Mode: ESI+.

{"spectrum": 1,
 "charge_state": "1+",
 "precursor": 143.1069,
 "peak_list": [[97.1002, 10, "C7H13+ (CH2O2 lost)"], [98.0972, 15], [99.0465, 8], [107.0860, 10, "C8H11+ (2 H2O lost)"], [116.0744, 11], [125.0959, 27, "C8H13O+ (H2O lost)"], [143.1062, 100, "C8H15O2+ precursor"]]}
Annotation: C8H15O2+; most likely C8H14O2 as [M+H]+. No structure assigned. RT 53 s.
Chance of each structure for C8H14O2 [M+H]+: CCCC1CCCC(=O)O1: 35%; 5-ethyl-3,5-dimethyloxolan-2-one, CCC1(C)CC(C)C(=O)O1: 6%; 4-butyl-2-methylidene-1,3-dioxolane, C=C1OCC(CCCC)O1: 4%; gamma-Octanolactone, CCCCC1CCC(=O)O1: 4%; something else: 51%

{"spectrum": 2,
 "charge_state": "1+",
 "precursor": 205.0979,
 "peak_list": [[146.0582, 10], [188.0706, 100, "C11H10NO2+ (NH3 lost)"], [189.0760, 7], [205.0975, 23, "C11H13N2O2+ precursor"]]}
Annotation: Neutral formula C11H12N2O2 ([M+H]+); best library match Tryptophan, SMILES [nH]1cc(CC(N)C(=O)O)c2ccccc12. The spectrum does not separate it from O=C(O)CNCc1c[nH]c2ccccc12. (Organoheterocyclic compounds / Indoles and derivatives). RT 62 s.

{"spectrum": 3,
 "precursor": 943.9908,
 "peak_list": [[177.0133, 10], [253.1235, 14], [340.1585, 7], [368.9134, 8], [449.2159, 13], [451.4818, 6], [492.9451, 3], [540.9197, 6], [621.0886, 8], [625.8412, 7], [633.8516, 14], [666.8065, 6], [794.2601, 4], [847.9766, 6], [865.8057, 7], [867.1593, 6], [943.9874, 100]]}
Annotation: Unassigned. RT 66 s.

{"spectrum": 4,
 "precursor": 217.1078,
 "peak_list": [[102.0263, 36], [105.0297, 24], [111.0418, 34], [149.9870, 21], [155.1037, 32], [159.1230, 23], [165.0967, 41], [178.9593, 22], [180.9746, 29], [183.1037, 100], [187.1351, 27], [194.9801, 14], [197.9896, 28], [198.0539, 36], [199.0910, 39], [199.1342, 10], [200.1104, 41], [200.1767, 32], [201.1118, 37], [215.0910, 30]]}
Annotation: Not annotated. RT 76 s.

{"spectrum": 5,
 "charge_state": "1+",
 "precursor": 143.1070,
 "peak_list": [[83.0490, 2, "C5H7O+ (C3H8O lost)"], [97.1020, 3, "C7H13+ (CH2O2 lost)"], [107.0850, 13, "C8H11+ (2 H2O lost)"], [115.1113, 2, "C7H15O+ (CO lost)"], [125.0964, 29, "C8H13O+ (H2O lost)"], [143.1069, 100, "C8H15O2+ precursor"]]}
Annotation: C8H15O2+; most likely C8H14O2 as [M+H]+. No structure assigned. RT 87 s.
Chance of each structure for C8H14O2 [M+H]+: gamma-Octanolactone, CCCCC1CCC(=O)O1: 14%; Octane-2,3-dione, CCCCCC(=O)C(C)=O: 5%; 2,2,5,5-tetramethyloxolan-3-one, CC1(C)CC(=O)C(C)(C)O1: 3%; something else: 78%

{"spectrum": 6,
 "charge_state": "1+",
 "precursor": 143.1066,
 "peak_list": [[97.0332, 9], [97.0985, 9], [112.0859, 10], [125.0958, 35, "C8H13O+ (H2O lost)"], [143.1052, 100, "C8H15O2+ precursor"]]}
Annotation: C8H15O2+; most likely C8H14O2 as [M+H]+. No structure assigned. RT 100 s.
Chance of each structure for C8H14O2 [M+H]+: CCCC1CCCC(=O)O1: 6%; gamma-Octanolactone, CCCCC1CCC(=O)O1: 6%; something else: 88%

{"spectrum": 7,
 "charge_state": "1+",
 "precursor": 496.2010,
 "peak_list": [[133.0522, 7], [135.0556, 16], [150.0802, 11], [182.0554, 16], [185.0820, 100, "C9H13O4+"], [186.0836, 26], [209.0852, 20], [210.0907, 10], [220.9822, 11], [221.0864, 7], [227.0987, 24], [237.0930, 9], [243.0771, 11], [251.0929, 26], [253.0909, 11, "C9H17O8+"], [265.0616, 9], [281.1053, 38], [283.2033, 21], [295.1057, 16], [299.1165, 23], [311.1250, 11], [317.1217, 23, "C14H21O8+"], [318.1373, 9, "C10H24NO10+"], [329.1290, 10], [337.1124, 32, "C13H21O10+"], [347.1465, 16, "C19H23O6+"], [397.1218, 13], [411.2475, 8], [476.0020, 8], [478.1077, 11]]}
Annotation: The ion is C20H34NO13+. RT 104 s.

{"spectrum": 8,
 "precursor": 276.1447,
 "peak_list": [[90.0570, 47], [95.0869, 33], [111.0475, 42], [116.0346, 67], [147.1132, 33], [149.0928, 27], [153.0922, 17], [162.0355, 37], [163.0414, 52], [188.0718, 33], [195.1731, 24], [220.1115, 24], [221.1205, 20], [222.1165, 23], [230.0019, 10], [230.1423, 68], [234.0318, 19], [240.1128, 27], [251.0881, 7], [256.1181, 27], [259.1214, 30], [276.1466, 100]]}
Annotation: No annotation. RT 119 s.

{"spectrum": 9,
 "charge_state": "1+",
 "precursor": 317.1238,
 "peak_list": [[143.1053, 6, "C8H15O2+"], [149.0603, 5, "C9H9O2+"], [163.0378, 5, "C9H7O3+"], [164.0468, 5], [166.0619, 4], [167.0694, 13, "C9H11O3+"], [179.0332, 10], [180.0367, 4], [181.0503, 9, "C9H9O4+"], [181.0860, 6, "C10H13O3+"], [182.0580, 27], [184.0668, 5], [185.0815, 15, "C9H13O4+"], [194.0602, 40], [195.0617, 5], [197.0820, 59, "C10H13O4+"], [198.0817, 7], [204.0824, 5], [205.0473, 5], [208.0709, 5], [209.0806, 100, "C11H13O4+"], [210.0823, 12], [219.1019, 8, "C13H15O3+ (CH6O5 lost)"], [223.0998, 10], [227.0923, 65, "C11H15O5+ (C3H6O3 lost)"], [228.0945, 6], [235.0952, 10, "C13H15O4+ (CH6O4 lost)"], [236.0677, 4], [251.0946, 22], [253.1157, 7], [263.0912, 45, "C14H15O5+ (3 H2O lost)"], [281.1021, 84, "C14H17O6+ (2 H2O lost)"], [282.1059, 14], [283.1573, 5], [299.1125, 25, "C14H19O7+ (H2O lost)"], [300.1169, 9]]}
Annotation: The ion is C14H21O8+. May be an in-source fragment. RT 136 s.

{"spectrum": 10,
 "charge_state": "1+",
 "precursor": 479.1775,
 "peak_list": [[85.0285, 7, "C4H5O2+"], [133.0487, 19, "C5H9O4+"], [167.0715, 18], [168.0683, 6], [169.0460, 7], [170.0567, 8], [178.0648, 14], [181.0838, 16], [182.0563, 17], [182.0893, 7], [185.0809, 100, "C9H13O4+"], [186.0828, 14], [192.0780, 8], [194.0581, 27], [195.0589, 7], [197.0817, 37, "C10H13O4+"], [198.0823, 11], [209.0806, 93, "C11H13O4+"], [210.0841, 14], [221.0824, 6], [223.0966, 9, "C12H15O4+"], [227.0913, 90, "C11H15O5+"], [228.0909, 8], [235.0968, 12], [236.0687, 11], [251.0902, 22, "C13H15O5+"], [251.1229, 12], [252.0940, 11], [263.0911, 23, "C14H15O5+"], [281.1012, 72, "C14H17O6+"], [282.1107, 10], [299.1115, 24, "C14H19O7+"], [311.1127, 21, "C15H19O7+"], [317.1214, 33], [323.1106, 7], [329.1240, 9]]}
Annotation: [M+H]+ of C20H30O13. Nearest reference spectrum Kelampayoside A, COc1cc(OC2OC(COC3OCC(O)(CO)C3O)C(O)C(O)C2O)cc(OC)c1OC; the fit is partial, so an isomer is as likely. Ambiguous: 2-[(3,4,5-trihydroxyoxan-2-yl)oxymethyl]-6-(3,4,5-trimethoxyphenoxy)oxane-3,4,5-triol (COc1cc(OC2OC(COC3OCC(O)C(O)C3O)C(O)C(O)C2O)cc(OC)c1OC) fits too. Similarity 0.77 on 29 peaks. RT 136 s.

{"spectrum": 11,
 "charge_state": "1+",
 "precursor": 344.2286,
 "peak_list": [[133.0876, 5], [163.0757, 7, "C10H11O2+"], [177.1142, 4], [181.0512, 4], [185.0775, 5], [187.1104, 3], [246.1419, 5], [283.1637, 3], [327.2013, 100, "C14H31O8+ (NH3 lost)"], [328.2047, 14], [344.2249, 16, "C14H34NO8+ precursor"]]}
Annotation: [M+NH4]+ of C14H30O8: heptaethylene glycol, OCCOCCOCCOCCOCCOCCOCCO. RT 137 s.
Chance of each structure for C14H30O8 [M+NH4]+: heptaethylene glycol, OCCOCCOCCOCCOCCOCCOCCO: 92%; something else: 8%

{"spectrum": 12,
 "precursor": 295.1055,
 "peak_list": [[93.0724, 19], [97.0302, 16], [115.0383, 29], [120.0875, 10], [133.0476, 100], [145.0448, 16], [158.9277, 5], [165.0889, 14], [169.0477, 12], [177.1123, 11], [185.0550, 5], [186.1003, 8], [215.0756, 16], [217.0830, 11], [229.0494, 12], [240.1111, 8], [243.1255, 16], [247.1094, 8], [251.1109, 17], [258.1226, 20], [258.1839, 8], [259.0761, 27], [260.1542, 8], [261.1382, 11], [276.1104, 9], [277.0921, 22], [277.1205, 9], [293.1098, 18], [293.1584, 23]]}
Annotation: Unknown. RT 148 s.

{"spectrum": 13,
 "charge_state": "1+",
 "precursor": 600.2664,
 "peak_list": [[181.0514, 3], [249.1118, 100, "C14H17O4+"], [250.1159, 10], [251.1280, 7, "C14H19O4+"], [267.1243, 39], [268.1254, 7]]}
Annotation: The ion is C28H42NO13+. RT 155 s.

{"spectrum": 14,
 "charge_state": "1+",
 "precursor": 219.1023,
 "peak_list": [[87.0449, 13, "C4H7O2+"], [125.0563, 12], [159.0441, 13, "C10H7O2+ (C3H8O lost)"], [159.0814, 14, "C11H11O+ (C2H4O2 lost)"], [160.0479, 12], [161.0496, 6], [163.1114, 14, "C11H15O+ (C2O2 lost)"], [170.0710, 12], [174.0668, 13], [175.0747, 30, "C11H11O2+ (C2H4O lost)"], [185.1088, 10], [189.0894, 69, "C12H13O2+ (CH2O lost)"], [201.0912, 14, "C13H13O2+ (H2O lost)"], [203.1424, 14], [219.1010, 100, "C13H15O3+ precursor"]]}
Annotation: Ion formula probably C13H15O3+. RT 155 s.

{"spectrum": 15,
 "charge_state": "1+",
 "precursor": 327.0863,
 "peak_list": [[83.0513, 3], [84.0795, 5], [91.0550, 6, "C7H7+"], [107.0468, 7], [107.0900, 4], [123.0454, 6], [129.0475, 4], [147.0709, 4], [149.0979, 5], [159.0442, 4, "C10H7O2+"], [163.0766, 6], [165.0508, 4], [175.0395, 84, "C10H7O3+"], [175.1327, 3], [176.0397, 7], [177.0556, 7, "C10H9O3+"], [177.0881, 4], [185.0828, 5], [189.0503, 14], [203.0983, 4], [205.0486, 5, "C11H9O4+"], [207.0795, 3, "C15H11O+"], [217.0535, 9], [220.0419, 5], [235.0689, 3], [250.0734, 4], [261.1883, 4], [262.1939, 4], [264.0818, 4], [268.1016, 5], [269.0388, 3], [293.2070, 4], [309.0759, 4, "C18H13O5+ (H2O lost)"], [325.1620, 10], [325.2059, 9], [327.0866, 100, "C18H15O6+ precursor"]]}
Annotation: The ion is C18H15O6+. RT 156 s.

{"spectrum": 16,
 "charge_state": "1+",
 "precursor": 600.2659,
 "peak_list": [[187.0771, 4], [249.1136, 100], [250.1158, 14], [251.1266, 6, "C14H19O4+"], [267.1230, 54, "C14H19O5+"], [268.1285, 9]]}
Annotation: The ion is C28H42NO13+. Class: Lignan glycosides. RT 159 s.

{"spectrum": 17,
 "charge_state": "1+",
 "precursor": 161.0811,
 "peak_list": [[97.0637, 6, "C6H9O+ (CH2O2 + H2O lost)"], [101.0604, 24, "C5H9O2+ (C2H4O2 lost)"], [125.0939, 16], [129.0539, 100, "C6H9O3+ (CH4O lost)"], [143.0677, 5]]}
Annotation: The ion is C7H13O4+. RT 164 s.

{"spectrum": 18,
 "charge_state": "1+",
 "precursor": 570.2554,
 "peak_list": [[181.0476, 7], [187.0746, 5, "C12H11O2+"], [219.1002, 9, "C13H15O3+"], [233.1240, 5], [249.1129, 100, "C14H17O4+"], [250.1172, 12], [251.1276, 11, "C14H19O4+"], [267.1244, 66], [268.1230, 9], [381.1624, 3], [568.2888, 4]]}
Annotation: The ion is C27H40NO12+. Class: Lignan glycosides. RT 166 s.

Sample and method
Species: Homo sapiens
Mass spectrometer: maXis
Preparation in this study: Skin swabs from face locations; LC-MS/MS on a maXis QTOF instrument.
Run details: time: day 1, 8 hours after first use; material: facial skin swab; treatment: Colgate facial cleanser
Title: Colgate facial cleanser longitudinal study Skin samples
